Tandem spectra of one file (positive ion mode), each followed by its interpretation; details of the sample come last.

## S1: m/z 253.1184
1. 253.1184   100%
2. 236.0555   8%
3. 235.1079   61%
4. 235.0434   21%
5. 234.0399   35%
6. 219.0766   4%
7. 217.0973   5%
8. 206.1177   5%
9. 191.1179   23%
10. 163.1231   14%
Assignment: Composition C12H17N2O4+; not identified further. Estimated probability 0.99. Elutes at 1.4 min.
Peak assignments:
  163.1231 = C10H15N2+ (C2H2O4 lost)
  191.1179 = C11H15N2O+ (CH2O3 lost)
  217.0973 = C12H13N2O2+ (2 H2O lost)
  219.0766 = C11H11N2O3+ (CH6O lost)
  235.1079 = C12H15N2O3+ (H2O lost)
  253.1184 = precursor

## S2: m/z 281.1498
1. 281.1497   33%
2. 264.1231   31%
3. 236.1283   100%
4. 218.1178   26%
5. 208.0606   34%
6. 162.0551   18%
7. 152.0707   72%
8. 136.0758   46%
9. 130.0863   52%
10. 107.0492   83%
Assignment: Ion formula probably C14H21N2O4+. Estimated probability 0.84. Elutes at 1.5 min.
Peak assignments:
  107.0492 = C7H7O+ (C7H14N2O3 lost)
  130.0863 = C6H12NO2+ (C8H9NO2 lost)
  136.0758 = C8H10NO+ (C6H11NO3 lost)
  152.0707 = C8H10NO2+ (C6H11NO2 lost)
  162.0551 = C9H8NO2+ (C5H13NO2 lost)
  208.0606 = C10H10NO4+ (C4H11N lost)
  218.1178 = C13H16NO2+ (CH5NO2 lost)
  236.1283 = C13H18NO3+ (CH3NO lost)
  264.1231 = C14H18NO4+ (NH3 lost)
  281.1497 = precursor

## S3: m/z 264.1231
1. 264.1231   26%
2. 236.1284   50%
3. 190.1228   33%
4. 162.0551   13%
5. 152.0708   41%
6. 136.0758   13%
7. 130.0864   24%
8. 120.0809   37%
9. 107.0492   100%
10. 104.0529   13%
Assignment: Composition C14H18NO4+; not identified further. Estimated probability 0.98. Co-elutes with S2, which gives this ion as a fragment: possibly formed in the source. Elutes at 1.5 min.
Peak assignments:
  107.0492 = C7H7O+ (C7H11NO3 lost)
  120.0809 = C8H10N+ (C6H8O4 lost)
  130.0864 = C6H12NO2+ (C8H6O2 lost)
  136.0758 = C8H10NO+ (C6H8O3 lost)
  152.0708 = C8H10NO2+ (C6H8O2 lost)
  162.0551 = C9H8NO2+ (C5H10O2 lost)
  190.1228 = C12H16NO+ (C2H2O3 lost)
  236.1284 = C13H18NO3+ (CO lost)
  264.1231 = precursor

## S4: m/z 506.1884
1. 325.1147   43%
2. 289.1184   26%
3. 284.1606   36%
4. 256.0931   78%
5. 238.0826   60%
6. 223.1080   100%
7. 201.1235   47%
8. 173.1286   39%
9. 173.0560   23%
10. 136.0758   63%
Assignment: Likely formula C22H27N5O9 ([M+H]+, ion C22H28N5O9+). Likely class: Carboxylic acids and derivatives. Estimated probability 0.97. Elutes at 1.6 min.
Peak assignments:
  136.0758 = C8H10NO+
  173.0560 = C6H9N2O4+
  173.1286 = C8H17N2O2+
  201.1235 = C9H17N2O3+
  223.1080 = C11H15N2O3+
  238.0826 = C10H12N3O4+
  256.0931 = C10H14N3O5+
  284.1606 = C13H22N3O4+
  289.1184 = C15H17N2O4+
  325.1147 = C13H17N4O6+ (C9H11NO3 lost)

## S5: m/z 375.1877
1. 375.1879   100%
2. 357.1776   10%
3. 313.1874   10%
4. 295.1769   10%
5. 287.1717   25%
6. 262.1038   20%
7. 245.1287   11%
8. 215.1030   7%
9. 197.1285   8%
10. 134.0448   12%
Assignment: Likely formula C15H26N4O7 ([M+H]+, ion C15H27N4O7+). Estimated probability 0.93. Elutes at 1.7 min.
Peak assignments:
  134.0448 = C4H8NO4+
  197.1285 = C10H17N2O2+ (C5H10N2O5 lost)
  215.1030 = C9H15N2O4+ (C6H12N2O3 lost)
  245.1287 = C14H17N2O2+ (CH10N2O5 lost)
  262.1038 = C9H16N3O6+ (C6H11NO lost)
  287.1717 = C12H23N4O4+ (C3H4O3 lost)
  295.1769 = C14H23N4O3+ (CH4O4 lost)
  313.1874 = C14H25N4O4+ (CH2O3 lost)
  357.1776 = C15H25N4O6+ (H2O lost)
  375.1879 = precursor

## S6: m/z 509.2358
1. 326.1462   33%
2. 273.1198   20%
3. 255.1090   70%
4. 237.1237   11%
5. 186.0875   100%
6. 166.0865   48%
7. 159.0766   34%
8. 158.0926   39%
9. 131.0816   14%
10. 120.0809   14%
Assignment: Likely formula C22H32N6O8 ([M+H]+, ion C22H33N6O8+). Likely class: Carboxylic acids and derivatives. Estimated probability 1.00. Elutes at 1.7 min.
Peak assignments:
  120.0809 = C8H10N+
  131.0816 = C5H11N2O2+
  158.0926 = C6H12N3O2+
  159.0766 = C6H11N2O3+
  166.0865 = C9H12NO2+
  186.0875 = C7H12N3O3+
  237.1237 = C12H17N2O3+
  255.1090 = C10H15N4O4+
  273.1198 = C10H17N4O5+
  326.1462 = C13H20N5O5+ (C9H13NO3 lost)

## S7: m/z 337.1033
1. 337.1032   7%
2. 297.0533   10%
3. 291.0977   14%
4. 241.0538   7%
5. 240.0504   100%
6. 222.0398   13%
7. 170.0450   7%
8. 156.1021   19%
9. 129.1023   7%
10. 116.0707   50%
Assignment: Ion formula probably C15H17N2O7+. Estimated probability 0.54. Elutes at 1.8 min.
Peak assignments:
  116.0707 = C5H10NO2+
  170.0450 = C7H8NO4+ (C8H9NO3 lost)
  222.0398 = C10H8NO5+ (C5H9NO2 lost)
  240.0504 = C10H10NO6+ (C5H7NO lost)
  291.0977 = C14H15N2O5+ (CH2O2 lost)
  337.1032 = precursor

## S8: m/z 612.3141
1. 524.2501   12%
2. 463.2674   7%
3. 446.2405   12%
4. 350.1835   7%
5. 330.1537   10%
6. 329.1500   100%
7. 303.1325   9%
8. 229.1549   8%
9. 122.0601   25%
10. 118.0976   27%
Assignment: Likely formula C30H41N7O7 ([M+H]+, ion C30H42N7O7+). Estimated probability 0.92. Elutes at 1.9 min.
Peak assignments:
  118.0976 = C4H12N3O+
  122.0601 = C7H8NO+
  229.1549 = C11H21N2O3+
  350.1835 = C16H24N5O4+
  446.2405 = C22H32N5O5+ (C8H10N2O2 lost)
  463.2674 = C22H35N6O5+ (C8H7NO2 lost)
  524.2501 = C27H34N5O6+ (C3H8N2O lost)

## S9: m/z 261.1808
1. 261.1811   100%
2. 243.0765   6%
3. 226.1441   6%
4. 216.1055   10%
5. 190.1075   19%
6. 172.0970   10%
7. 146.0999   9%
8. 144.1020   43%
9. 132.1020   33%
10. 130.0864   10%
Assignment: Likely formula C12H24N2O4 ([M+H]+, ion C12H25N2O4+). Estimated probability 0.96. Elutes at 1.9 min.
Peak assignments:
  130.0864 = C6H12NO2+ (C6H13NO2 lost)
  132.1020 = C6H14NO2+ (C6H11NO2 lost)
  144.1020 = C7H14NO2+ (C5H11NO2 lost)
  172.0970 = C8H14NO3+ (C4H11NO lost)
  190.1075 = C8H16NO4+ (C4H9N lost)
  226.1441 = C12H20NO3+ (H2O + NH3 lost)
  261.1811 = precursor

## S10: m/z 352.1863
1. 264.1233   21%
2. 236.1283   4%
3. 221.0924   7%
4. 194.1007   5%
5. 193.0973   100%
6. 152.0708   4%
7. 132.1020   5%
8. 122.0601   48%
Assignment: Likely formula C17H25N3O5 ([M+H]+, ion C17H26N3O5+). Estimated probability 0.95. Elutes at 1.9 min.
Peak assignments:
  122.0601 = C7H8NO+
  132.1020 = C6H14NO2+
  152.0708 = C8H10NO2+
  193.0973 = C10H13N2O2+ (C7H13NO3 lost)
  221.0924 = C11H13N2O3+ (C6H13NO2 lost)
  236.1283 = C13H18NO3+ (C4H8N2O2 lost)
  264.1233 = C14H18NO4+ (C3H8N2O lost)

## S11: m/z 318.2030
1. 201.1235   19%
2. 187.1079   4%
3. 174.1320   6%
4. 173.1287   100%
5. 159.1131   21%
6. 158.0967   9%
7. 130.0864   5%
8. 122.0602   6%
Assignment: Likely formula C14H27N3O5 ([M+H]+, ion C14H28N3O5+). Likely class: Carboxylic acids and derivatives. Estimated probability 0.93. Elutes at 1.9 min.
Possible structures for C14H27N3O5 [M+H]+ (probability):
  Ser-Leu-Val, CC(C)CC(NC(=O)C(N)CO)C(=O)NC(C(=O)O)C(C)C, p=19%
  Ser-Ile-Val, CCC(C)C(NC(=O)C(N)CO)C(=O)NC(C(=O)O)C(C)C, p=11%
  not listed, p=70%
Peak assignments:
  122.0602 = C7H8NO+ (C7H20N2O4 lost)
  130.0864 = C6H12NO2+ (C8H16N2O3 lost)
  158.0967 = C11H12N+ (C3H16N2O5 lost)
  159.1131 = C7H15N2O2+ (C7H13NO3 lost)
  173.1287 = C8H17N2O2+ (C6H11NO3 lost)
  187.1079 = C8H15N2O3+ (C6H13NO2 lost)
  201.1235 = C9H17N2O3+ (C5H11NO2 lost)

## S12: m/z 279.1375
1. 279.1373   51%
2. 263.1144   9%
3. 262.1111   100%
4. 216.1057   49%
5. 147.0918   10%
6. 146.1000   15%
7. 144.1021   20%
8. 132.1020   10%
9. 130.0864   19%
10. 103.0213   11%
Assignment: Composition C11H23N2O4S+; not identified further. Estimated probability 1.00. Elutes at 2.0 min.
Peak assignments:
  103.0213 = C4H7OS+ (C7H16N2O3 lost)
  130.0864 = C6H12NO2+ (C5H11NO2S lost)
  132.1020 = C6H14NO2+ (C5H9NO2S lost)
  144.1021 = C7H14NO2+ (C4H9NO2S lost)
  146.1000 = C7H16NS+ (C4H7NO4 lost)
  147.0918 = C9H11N2+ (C2H12O4S lost)
  216.1057 = C10H18NO2S+ (CH5NO2 lost)
  262.1111 = C11H20NO4S+ (NH3 lost)
  279.1373 = precursor

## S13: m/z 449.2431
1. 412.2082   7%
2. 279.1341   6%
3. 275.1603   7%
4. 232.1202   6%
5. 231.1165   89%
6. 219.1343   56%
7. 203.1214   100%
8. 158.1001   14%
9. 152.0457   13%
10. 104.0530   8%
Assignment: Likely formula C19H36N4O6S ([M+H]+, ion C19H37N4O6S+). Estimated probability 0.99. Elutes at 2.0 min.
Peak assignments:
  104.0530 = C4H10NS+
  152.0457 = C6H6N3O2+
  158.1001 = C8H16NS+
  203.1214 = C9H19N2OS+
  219.1343 = C9H19N2O4+
  275.1603 = C12H23N2O5+ (C7H14N2OS lost)

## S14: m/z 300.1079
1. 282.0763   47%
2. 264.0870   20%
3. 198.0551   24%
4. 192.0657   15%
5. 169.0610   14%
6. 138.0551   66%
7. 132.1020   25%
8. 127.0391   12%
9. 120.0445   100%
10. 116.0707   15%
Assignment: Likely formula C13H17NO7 ([M+H]+, ion C13H18NO7+). Estimated probability 0.95. Elutes at 2.0 min.
Possible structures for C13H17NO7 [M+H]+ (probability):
  O=C(O)c1ccccc1NC1OC(CO)C(O)C(O)C1O, p=10%
  anthraniloyl-O-glucose, Nc1ccccc1C(=O)OC1OC(CO)C(O)C(O)C1O, p=6%
  not listed, p=84%
Peak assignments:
  116.0707 = C5H10NO2+ (C8H8O5 lost)
  120.0445 = C7H6NO+ (C6H12O6 lost)
  127.0391 = C6H7O3+ (C7H11NO4 lost)
  132.1020 = C6H14NO2+ (C7H4O5 lost)
  138.0551 = C7H8NO2+ (C6H10O5 lost)
  192.0657 = C10H10NO3+ (C3H8O4 lost)
  198.0551 = C12H8NO2+ (CH10O5 lost)
  264.0870 = C13H14NO5+ (2 H2O lost)

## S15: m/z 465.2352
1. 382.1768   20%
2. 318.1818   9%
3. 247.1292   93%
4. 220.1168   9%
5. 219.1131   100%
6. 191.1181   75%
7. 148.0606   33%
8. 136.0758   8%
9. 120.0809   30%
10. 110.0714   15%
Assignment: Likely formula C22H32N4O7 ([M+H]+, ion C22H33N4O7+). Likely class: Polypeptides. Estimated probability 0.98. Elutes at 2.0 min.
Possible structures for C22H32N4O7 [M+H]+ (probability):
  CC(N)C(=O)NC(Cc1ccccc1)C(=O)NC(C(=O)NC(CCC(=O)O)C(=O)O)C(C)C (in silico), p=12%
  not listed, p=88%
Peak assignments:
  110.0714 = C5H8N3+
  120.0809 = C8H10N+
  136.0758 = C8H10NO+
  148.0606 = C5H10NO4+
  191.1181 = C11H15N2O+
  219.1131 = C12H15N2O2+
  247.1292 = C10H19N2O5+
  318.1818 = C17H24N3O3+ (C5H9NO4 lost)
  382.1768 = C21H24N3O4+ (CH9NO3 lost)

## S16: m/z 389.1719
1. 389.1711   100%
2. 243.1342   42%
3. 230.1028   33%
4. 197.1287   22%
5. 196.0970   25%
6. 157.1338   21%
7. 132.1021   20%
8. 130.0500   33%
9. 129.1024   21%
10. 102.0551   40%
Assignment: Composition C20H25N2O6+; not identified further. May be an in-source fragment. Estimated probability 0.93. Elutes at 2.1 min.
Peak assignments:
  102.0551 = C4H8NO2+
  129.1024 = C6H13N2O+
  130.0500 = C5H8NO3+
  132.1021 = C6H14NO2+
  157.1338 = C8H17N2O+
  196.0970 = C10H14NO3+ (C10H11NO3 lost)
  197.1287 = C10H17N2O2+ (C10H8O4 lost)
  230.1028 = C10H16NO5+ (C10H9NO lost)
  243.1342 = C11H19N2O4+ (C9H6O2 lost)
  389.1711 = precursor

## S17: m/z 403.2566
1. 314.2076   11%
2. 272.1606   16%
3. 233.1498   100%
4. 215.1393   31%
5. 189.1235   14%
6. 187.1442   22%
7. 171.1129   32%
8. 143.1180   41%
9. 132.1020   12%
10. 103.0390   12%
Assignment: Likely formula C18H34N4O6 ([M+H]+, ion C18H35N4O6+). Estimated probability 0.92. Elutes at 2.3 min.
Peak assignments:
  103.0390 = C4H7O3+
  132.1020 = C6H14NO2+
  143.1180 = C7H15N2O+
  171.1129 = C8H15N2O2+
  187.1442 = C9H19N2O2+
  189.1235 = C8H17N2O3+
  215.1393 = C10H19N2O3+ (C8H16N2O3 lost)
  233.1498 = C10H21N2O4+ (C8H14N2O2 lost)
  272.1606 = C12H22N3O4+ (C6H13NO2 lost)
  314.2076 = C15H28N3O4+ (C3H7NO2 lost)

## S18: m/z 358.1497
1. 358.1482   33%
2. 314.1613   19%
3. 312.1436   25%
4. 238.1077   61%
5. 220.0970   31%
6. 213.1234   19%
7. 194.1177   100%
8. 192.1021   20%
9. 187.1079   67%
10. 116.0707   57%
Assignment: Composition C16H24NO8+; not identified further. Estimated probability 1.00. Elutes at 2.3 min.
Peak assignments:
  116.0707 = C5H10NO2+
  192.1021 = C11H14NO2+ (C5H10O6 lost)
  194.1177 = C11H16NO2+ (C5H8O6 lost)
  220.0970 = C12H14NO3+ (C4H10O5 lost)
  238.1077 = C12H16NO4+ (C4H8O4 lost)
  312.1436 = C15H22NO6+ (CH2O2 lost)
  314.1613 = C15H24NO6+ (CO2 lost)
  358.1482 = precursor

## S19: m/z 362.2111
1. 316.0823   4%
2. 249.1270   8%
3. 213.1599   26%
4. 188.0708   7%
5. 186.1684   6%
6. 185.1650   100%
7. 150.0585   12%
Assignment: Likely formula C16H31N3O4S ([M+H]+, ion C16H32N3O4S+). Likely class: Polypeptides. Estimated probability 0.98. Elutes at 2.3 min.
Peak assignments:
  150.0585 = C5H12NO2S+
  185.1650 = C10H21N2O+ (C6H11NO3S lost)
  188.0708 = C11H10NO2+ (C5H22N2O2S lost)
  213.1599 = C11H21N2O2+ (C5H11NO2S lost)
  249.1270 = C10H21N2O3S+ (C6H11NO lost)

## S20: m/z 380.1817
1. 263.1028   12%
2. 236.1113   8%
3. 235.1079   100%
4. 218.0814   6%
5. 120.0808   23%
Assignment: Likely formula C18H25N3O6 ([M+H]+, ion C18H26N3O6+). Estimated probability 1.00. Elutes at 2.4 min.
Possible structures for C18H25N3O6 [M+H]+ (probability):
  Asp-Phe-Val, CC(C)C(NC(=O)C(Cc1ccccc1)NC(=O)C(N)CC(=O)O)C(=O)O, p=46%
  not listed, p=54%
Peak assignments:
  120.0808 = C8H10N+
  218.0814 = C12H12NO3+ (C6H14N2O3 lost)
  235.1079 = C12H15N2O3+ (C6H11NO3 lost)
  263.1028 = C13H15N2O4+ (C5H11NO2 lost)

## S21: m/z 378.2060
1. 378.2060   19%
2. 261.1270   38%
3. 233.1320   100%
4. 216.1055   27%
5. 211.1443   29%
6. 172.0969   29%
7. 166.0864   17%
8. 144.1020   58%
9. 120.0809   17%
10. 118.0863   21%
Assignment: Likely formula C16H31N3O5S ([M+H]+, ion C16H32N3O5S+). Likely class: Carboxylic acids and derivatives. Estimated probability 0.97. Elutes at 2.5 min.
Peak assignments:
  118.0863 = C5H12NO2+
  120.0809 = C8H10N+
  144.1020 = C7H14NO2+
  166.0864 = C9H12NO2+
  172.0969 = C8H14NO3+
  211.1443 = C11H19N2O2+ (C5H13NO3S lost)
  216.1055 = C10H18NO2S+ (C6H14N2O3 lost)
  233.1320 = C10H21N2O2S+ (C6H11NO3 lost)
  261.1270 = C11H21N2O3S+ (C5H11NO2 lost)
  378.2060 = precursor

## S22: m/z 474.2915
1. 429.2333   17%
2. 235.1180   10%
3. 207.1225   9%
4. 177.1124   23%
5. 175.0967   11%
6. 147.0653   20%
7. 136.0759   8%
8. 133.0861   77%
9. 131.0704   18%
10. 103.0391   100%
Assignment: Likely formula C20H40O11 ([M+NH4]+, ion C20H44NO11+). Likely class: Carboxylic acids and derivatives. Estimated probability 0.97. Elutes at 2.5 min.
Peak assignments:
  103.0391 = C4H7O3+
  131.0704 = C6H11O3+
  133.0861 = C6H13O3+
  147.0653 = C6H11O4+
  175.0967 = C8H15O4+
  177.1124 = C8H17O4+
  207.1225 = C9H19O5+
  235.1180 = C10H19O6+
  429.2333 = C18H37O11+ (C2H7N lost)

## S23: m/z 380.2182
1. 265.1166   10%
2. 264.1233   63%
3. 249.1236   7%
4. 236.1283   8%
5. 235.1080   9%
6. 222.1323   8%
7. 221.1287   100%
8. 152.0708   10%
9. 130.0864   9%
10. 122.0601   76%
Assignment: Likely formula C19H29N3O5 ([M+H]+, ion C19H30N3O5+). Likely class: Carboxylic acids and derivatives. Estimated probability 0.99. Elutes at 2.5 min.
Peak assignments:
  122.0601 = C7H8NO+
  130.0864 = C6H12NO2+
  152.0708 = C8H10NO2+
  221.1287 = C12H17N2O2+ (C7H13NO3 lost)
  235.1080 = C12H15N2O3+ (C7H15NO2 lost)
  236.1283 = C13H18NO3+ (C6H12N2O2 lost)
  249.1236 = C13H17N2O3+ (C6H13NO2 lost)
  264.1233 = C14H18NO4+ (C5H12N2O lost)

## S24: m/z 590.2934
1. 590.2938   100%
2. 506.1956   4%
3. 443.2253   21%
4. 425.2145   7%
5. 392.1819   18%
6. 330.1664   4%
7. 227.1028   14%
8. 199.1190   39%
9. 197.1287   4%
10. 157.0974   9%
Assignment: Likely formula C27H39N7O8 ([M+H]+, ion C27H40N7O8+). Estimated probability 0.99. Elutes at 2.5 min.
Possible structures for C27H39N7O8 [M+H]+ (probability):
  CC(=O)NC(CCCNC(=N)N)C(=O)N1CCCC1C(=O)NC(CCC(=O)O)C(=O)NC(Cc1ccccc1)C(=O)O (in silico), p=10%
  not listed, p=90%
Peak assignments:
  157.0974 = C7H13N2O2+
  197.1287 = C10H17N2O2+
  199.1190 = C8H15N4O2+
  227.1028 = C10H15N2O4+
  392.1819 = C19H26N3O6+ (C8H14N4O2 lost)
  425.2145 = C18H29N6O6+ (C9H11NO2 lost)
  443.2253 = C18H31N6O7+ (C9H9NO lost)
  590.2938 = precursor

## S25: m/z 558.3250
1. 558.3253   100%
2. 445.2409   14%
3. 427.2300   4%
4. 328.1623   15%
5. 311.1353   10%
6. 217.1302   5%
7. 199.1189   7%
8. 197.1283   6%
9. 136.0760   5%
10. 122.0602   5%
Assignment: Likely formula C24H43N7O8 ([M+H]+, ion C24H44N7O8+). Estimated probability 0.95. Elutes at 2.6 min.
Peak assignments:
  122.0602 = C7H8NO+
  136.0760 = C8H10NO+
  197.1283 = C10H17N2O2+
  199.1189 = C8H15N4O2+
  217.1302 = C8H17N4O3+
  311.1353 = C13H19N4O5+
  328.1623 = C13H22N5O5+
  427.2300 = C18H31N6O6+ (C6H13NO2 lost)
  445.2409 = C18H33N6O7+ (C6H11NO lost)
  558.3253 = precursor

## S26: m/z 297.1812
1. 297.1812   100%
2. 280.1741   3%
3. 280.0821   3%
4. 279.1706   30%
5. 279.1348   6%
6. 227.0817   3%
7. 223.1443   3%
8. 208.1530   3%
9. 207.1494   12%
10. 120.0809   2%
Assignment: Ion formula probably C15H25N2O4+. Estimated probability 0.80. Elutes at 2.6 min.
Peak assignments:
  120.0809 = C8H10N+ (C7H15NO4 lost)
  207.1494 = C12H19N2O+ (C3H6O3 lost)
  223.1443 = C12H19N2O2+ (C3H6O2 lost)
  279.1706 = C15H23N2O3+ (H2O lost)
  297.1812 = precursor

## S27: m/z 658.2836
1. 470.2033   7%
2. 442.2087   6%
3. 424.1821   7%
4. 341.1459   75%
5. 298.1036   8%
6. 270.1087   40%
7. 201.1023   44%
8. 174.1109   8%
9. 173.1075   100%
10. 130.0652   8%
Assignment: Likely formula C30H39N7O10 ([M+H]+, ion C30H40N7O10+). Estimated probability 0.97. Elutes at 2.6 min.
Peak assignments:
  130.0652 = C9H8N+
  173.1075 = C11H13N2+
  201.1023 = C12H13N2O+
  270.1087 = C11H16N3O5+
  298.1036 = C12H16N3O6+
  341.1459 = C14H21N4O6+
  424.1821 = C18H26N5O7+

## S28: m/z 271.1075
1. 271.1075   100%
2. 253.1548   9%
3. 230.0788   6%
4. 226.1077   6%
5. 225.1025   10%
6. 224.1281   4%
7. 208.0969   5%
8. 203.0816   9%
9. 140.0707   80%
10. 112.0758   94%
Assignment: Ion formula probably C15H15N2O3+. Estimated probability 0.65. Elutes at 2.7 min.
Peak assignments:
  112.0758 = C6H10NO+ (C9H5NO2 lost)
  140.0707 = C7H10NO2+ (C8H5NO lost)
  203.0816 = C11H11N2O2+ (C4H4O lost)
  225.1025 = C14H13N2O+ (CH2O2 lost)
  271.1075 = precursor

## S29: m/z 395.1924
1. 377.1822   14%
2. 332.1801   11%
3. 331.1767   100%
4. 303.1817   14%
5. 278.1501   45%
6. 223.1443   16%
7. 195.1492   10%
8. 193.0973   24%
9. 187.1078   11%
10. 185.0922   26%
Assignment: Likely formula C18H26N4O6 ([M+H]+, ion C18H27N4O6+). Estimated probability 0.95. Elutes at 2.7 min.
Peak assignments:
  185.0922 = C8H13N2O3+
  187.1078 = C8H15N2O3+
  193.0973 = C10H13N2O2+
  195.1492 = C11H19N2O+
  223.1443 = C12H19N2O2+ (C6H8N2O4 lost)
  278.1501 = C14H20N3O3+ (C4H7NO3 lost)
  303.1817 = C16H23N4O2+ (C2H4O4 lost)
  331.1767 = C17H23N4O3+ (CH2O2 + H2O lost)
  377.1822 = C18H25N4O5+ (H2O lost)

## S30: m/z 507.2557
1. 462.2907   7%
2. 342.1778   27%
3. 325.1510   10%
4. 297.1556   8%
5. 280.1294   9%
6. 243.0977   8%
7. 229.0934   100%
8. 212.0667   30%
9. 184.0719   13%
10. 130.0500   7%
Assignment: Likely formula C23H34N6O7 ([M+H]+, ion C23H35N6O7+). Likely class: Polypeptides. Estimated probability 1.00. Elutes at 2.7 min.
Peak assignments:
  130.0500 = C5H8NO3+
  184.0719 = C7H10N3O3+
  212.0667 = C8H10N3O4+
  229.0934 = C8H13N4O4+
  243.0977 = C10H15N2O5+
  280.1294 = C13H18N3O4+
  297.1556 = C13H21N4O4+
  325.1510 = C14H21N4O5+ (C9H14N2O2 lost)
  342.1778 = C14H24N5O5+ (C9H11NO2 lost)

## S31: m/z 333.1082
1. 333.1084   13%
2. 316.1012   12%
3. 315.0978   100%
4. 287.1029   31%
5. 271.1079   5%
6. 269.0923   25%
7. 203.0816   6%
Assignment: Likely formula C16H16N2O6 ([M+H]+, ion C16H17N2O6+). Estimated probability 0.87. Elutes at 2.8 min.
Possible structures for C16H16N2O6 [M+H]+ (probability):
  O=C(O)CCC(=O)C(=O)NC(Cc1c[nH]c2ccccc12)C(=O)O (in silico), p=7%
  O=C(O)CCC1(C(=O)O)NC(C(=O)O)Cc2c1[nH]c1ccccc21, p=4%
  not listed, p=89%
Peak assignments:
  203.0816 = C11H11N2O2+ (C5H6O4 lost)
  269.0923 = C15H13N2O3+ (CH2O2 + H2O lost)
  271.1079 = C15H15N2O3+ (CH2O3 lost)
  287.1029 = C15H15N2O4+ (CH2O2 lost)
  315.0978 = C16H15N2O5+ (H2O lost)
  333.1084 = precursor

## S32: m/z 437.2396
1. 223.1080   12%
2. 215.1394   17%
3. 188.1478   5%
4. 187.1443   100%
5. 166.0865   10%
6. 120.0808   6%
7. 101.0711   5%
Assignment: Likely formula C21H32N4O6 ([M+H]+, ion C21H33N4O6+). Likely class: Polypeptides. Estimated probability 0.98. Elutes at 2.9 min.
Peak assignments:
  101.0711 = C4H9N2O+
  120.0808 = C8H10N+
  166.0865 = C9H12NO2+
  187.1443 = C9H19N2O2+
  215.1394 = C10H19N2O3+
  223.1080 = C11H15N2O3+

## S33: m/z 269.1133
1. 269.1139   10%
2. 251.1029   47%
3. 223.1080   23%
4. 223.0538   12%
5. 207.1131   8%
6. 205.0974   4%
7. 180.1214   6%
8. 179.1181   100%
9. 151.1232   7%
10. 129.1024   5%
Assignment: Composition C12H17N2O5+; not identified further. Likely class: Carboxylic acids and derivatives. Estimated probability 0.99. Elutes at 2.9 min.
Peak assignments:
  129.1024 = C6H13N2O+ (C6H4O4 lost)
  151.1232 = C9H15N2+ (C3H2O5 lost)
  179.1181 = C10H15N2O+ (C2H2O4 lost)
  205.0974 = C11H13N2O2+ (CH2O2 + H2O lost)
  207.1131 = C11H15N2O2+ (CH2O3 lost)
  223.1080 = C11H15N2O3+ (CH2O2 lost)
  251.1029 = C12H15N2O4+ (H2O lost)
  269.1139 = precursor

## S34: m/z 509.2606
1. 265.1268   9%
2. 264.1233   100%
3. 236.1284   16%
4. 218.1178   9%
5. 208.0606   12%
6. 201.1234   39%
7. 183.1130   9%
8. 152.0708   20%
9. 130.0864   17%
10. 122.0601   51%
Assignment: Likely formula C24H36N4O8 ([M+H]+, ion C24H37N4O8+). Estimated probability 0.97. Elutes at 2.9 min.
Peak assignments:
  122.0601 = C7H8NO+
  130.0864 = C6H12NO2+
  152.0708 = C8H10NO2+
  183.1130 = C9H15N2O2+
  201.1234 = C9H17N2O3+
  208.0606 = C10H10NO4+
  218.1178 = C13H16NO2+
  236.1284 = C13H18NO3+
  264.1233 = C14H18NO4+

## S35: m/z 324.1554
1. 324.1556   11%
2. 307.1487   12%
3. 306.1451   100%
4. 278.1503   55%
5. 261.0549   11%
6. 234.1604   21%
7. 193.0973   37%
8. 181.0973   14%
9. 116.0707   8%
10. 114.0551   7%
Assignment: Likely formula C15H21N3O5 ([M+H]+, ion C15H22N3O5+). Estimated probability 0.86. Elutes at 3.0 min.
Peak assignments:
  114.0551 = C5H8NO2+
  116.0707 = C5H10NO2+
  181.0973 = C9H13N2O2+ (C6H9NO3 lost)
  193.0973 = C10H13N2O2+ (C5H9NO3 lost)
  234.1604 = C13H20N3O+ (C2H2O4 lost)
  278.1503 = C14H20N3O3+ (CH2O2 lost)
  306.1451 = C15H20N3O4+ (H2O lost)
  324.1556 = precursor

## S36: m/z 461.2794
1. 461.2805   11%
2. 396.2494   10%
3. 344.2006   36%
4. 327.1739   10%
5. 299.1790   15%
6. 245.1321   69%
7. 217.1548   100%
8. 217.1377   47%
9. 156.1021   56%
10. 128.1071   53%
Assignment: Likely formula C21H40N4O5S ([M+H]+, ion C21H41N4O5S+). Estimated probability 0.96. Elutes at 3.1 min.
Peak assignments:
  128.1071 = C7H14NO+
  156.1021 = C8H14NO2+
  217.1377 = C10H21N2OS+
  217.1548 = C10H21N2O3+
  299.1790 = C15H27N2O2S+ (C6H14N2O3 lost)
  327.1739 = C16H27N2O3S+ (C5H14N2O2 lost)
  344.2006 = C16H30N3O3S+ (C5H11NO2 lost)
  396.2494 = C20H34N3O5+ (CH7NS lost)
  461.2805 = precursor

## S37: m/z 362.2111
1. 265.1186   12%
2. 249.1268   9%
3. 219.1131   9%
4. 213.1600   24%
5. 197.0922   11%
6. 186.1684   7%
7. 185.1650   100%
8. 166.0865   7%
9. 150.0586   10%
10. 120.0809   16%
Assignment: Likely formula C16H31N3O4S ([M+H]+, ion C16H32N3O4S+). Likely class: Polypeptides. Estimated probability 0.95. Elutes at 3.1 min.
Peak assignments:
  120.0809 = C8H10N+
  150.0586 = C5H12NO2S+
  166.0865 = C9H12NO2+ (C7H20N2O2S lost)
  185.1650 = C10H21N2O+ (C6H11NO3S lost)
  197.0922 = C9H13N2O3+ (C7H19NOS lost)
  213.1600 = C11H21N2O2+ (C5H11NO2S lost)
  249.1268 = C10H21N2O3S+ (C6H11NO lost)

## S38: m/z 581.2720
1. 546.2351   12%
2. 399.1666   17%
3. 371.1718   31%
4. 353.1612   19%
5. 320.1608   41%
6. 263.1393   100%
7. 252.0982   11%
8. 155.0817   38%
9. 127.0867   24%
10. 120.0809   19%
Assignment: Likely formula C29H36N6O7 ([M+H]+, ion C29H37N6O7+). Estimated probability 0.99. Elutes at 3.1 min.
Possible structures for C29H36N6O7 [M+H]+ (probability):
  NC(=O)CC(NC(=O)C(N)Cc1ccccc1)C(=O)NCC(=O)N1CCCC1C(=O)NC(Cc1ccccc1)C(=O)O (in silico), p=10%
  not listed, p=90%
Peak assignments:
  120.0809 = C8H10N+
  127.0867 = C6H11N2O+
  155.0817 = C7H11N2O2+
  252.0982 = C11H14N3O4+
  263.1393 = C14H19N2O3+
  320.1608 = C16H22N3O4+
  371.1718 = C19H23N4O4+
  399.1666 = C20H23N4O5+ (C9H14N2O2 lost)
  546.2351 = C29H32N5O6+ (H2O + NH3 lost)

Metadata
Organism: Tumebacillus sp. BK434
Mass spectrometer: Q Exactive
Preparation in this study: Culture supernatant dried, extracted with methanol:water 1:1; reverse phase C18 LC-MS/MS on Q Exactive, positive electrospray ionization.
Sample metadata: medium: R2A; material: culture supernatant; strain: Tumebacillus sp. BK434; extract: methanol-water (1:1); method: C18 reverse phase, positive mode, Q Exactive
Project: Populus trees 153 microbial isolates
MassIVE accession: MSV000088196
